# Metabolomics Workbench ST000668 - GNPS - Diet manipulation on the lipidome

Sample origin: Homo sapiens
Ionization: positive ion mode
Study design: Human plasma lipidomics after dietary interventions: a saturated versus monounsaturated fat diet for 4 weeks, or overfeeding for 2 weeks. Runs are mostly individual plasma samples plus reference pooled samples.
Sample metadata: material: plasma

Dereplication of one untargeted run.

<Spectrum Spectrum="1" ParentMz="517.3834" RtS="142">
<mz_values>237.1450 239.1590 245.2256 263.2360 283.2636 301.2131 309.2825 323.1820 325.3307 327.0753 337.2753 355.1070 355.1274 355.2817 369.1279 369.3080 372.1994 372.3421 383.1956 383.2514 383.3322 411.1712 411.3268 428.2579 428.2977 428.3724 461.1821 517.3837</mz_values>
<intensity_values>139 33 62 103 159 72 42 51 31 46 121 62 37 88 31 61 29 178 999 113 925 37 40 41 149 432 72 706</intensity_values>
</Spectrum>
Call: Unknown.

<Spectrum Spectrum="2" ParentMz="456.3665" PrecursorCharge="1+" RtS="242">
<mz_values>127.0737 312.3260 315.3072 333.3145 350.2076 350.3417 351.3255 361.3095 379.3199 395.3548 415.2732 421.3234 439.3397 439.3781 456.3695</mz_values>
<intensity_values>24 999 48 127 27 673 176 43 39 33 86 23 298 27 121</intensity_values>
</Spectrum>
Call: Best ion formula, uncertain: C26H50NO5+.
Fragment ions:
312.3260 C20H42NO+ loss of C6H8O4
333.3145 C23H41O+ loss of C3H9NO4
350.3417 C23H44NO+ loss of C3H6O4
351.3255 C23H43O2+ loss of C3H7NO3
361.3095 C24H41O2+ loss of C2H9NO3
439.3397 C26H47O5+ loss of NH3
456.3695 precursor

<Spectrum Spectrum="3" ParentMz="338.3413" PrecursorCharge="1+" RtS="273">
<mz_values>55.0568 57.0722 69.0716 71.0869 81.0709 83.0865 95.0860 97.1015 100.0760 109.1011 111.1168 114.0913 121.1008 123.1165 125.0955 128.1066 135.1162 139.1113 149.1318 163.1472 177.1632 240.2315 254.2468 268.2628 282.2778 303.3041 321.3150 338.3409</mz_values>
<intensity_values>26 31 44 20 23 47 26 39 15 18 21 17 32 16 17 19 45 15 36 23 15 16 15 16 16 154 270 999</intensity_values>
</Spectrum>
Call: Ion formula C22H44NO+; adduct and structure open.
Fragment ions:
83.0865 C6H11+
95.0860 C7H11+
97.1015 C7H13+
100.0760 C5H10NO+
109.1011 C8H13+
111.1168 C8H15+
114.0913 C6H12NO+
121.1008 C9H13+
123.1165 C9H15+
125.0955 C8H13O+
128.1066 C7H14NO+
135.1162 C10H15+
139.1113 C9H15O+ loss of C13H29N
149.1318 C11H17+ loss of C11H27NO
163.1472 C12H19+ loss of C10H25NO
177.1632 C13H21+ loss of C9H23NO
240.2315 C15H30NO+ loss of C7H14
254.2468 C16H32NO+ loss of C6H12
268.2628 C17H34NO+ loss of C5H10
282.2778 C18H36NO+ loss of C4H8
303.3041 C22H39+ loss of H2O + NH3
321.3150 C22H41O+ loss of NH3
338.3409 precursor

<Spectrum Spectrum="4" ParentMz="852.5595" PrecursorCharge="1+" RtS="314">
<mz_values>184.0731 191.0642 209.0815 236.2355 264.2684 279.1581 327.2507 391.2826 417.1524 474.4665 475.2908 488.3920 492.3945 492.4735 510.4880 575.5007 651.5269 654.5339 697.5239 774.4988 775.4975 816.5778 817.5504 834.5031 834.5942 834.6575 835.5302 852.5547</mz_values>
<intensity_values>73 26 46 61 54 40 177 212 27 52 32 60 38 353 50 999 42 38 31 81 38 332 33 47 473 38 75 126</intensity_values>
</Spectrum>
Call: [M+NH4]+ of PI 34:2, C43H79O13P (rule-based lipid annotation).
Fragment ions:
209.0815 C11H13O4+
236.2355 C16H30N+
264.2684 C18H34N+
327.2507 C19H35O4+
391.2826 C24H39O4+
474.4665 C32H60NO+
488.3920 C27H54NO6+
510.4880 C32H64NO3+
575.5007 C37H67O4+
835.5302 C43H80O13P+ loss of NH3
852.5547 precursor

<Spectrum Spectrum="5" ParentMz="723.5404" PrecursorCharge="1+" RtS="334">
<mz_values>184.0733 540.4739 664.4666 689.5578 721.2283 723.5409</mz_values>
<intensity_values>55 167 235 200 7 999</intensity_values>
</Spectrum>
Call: Lipid SM 34:2;O2 (C39H77N2O6P, [M+Na]+); chains and positions are not fixed.
Fragment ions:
664.4666 C36H68NNaO6P+ loss of C3H9N
723.5409 precursor
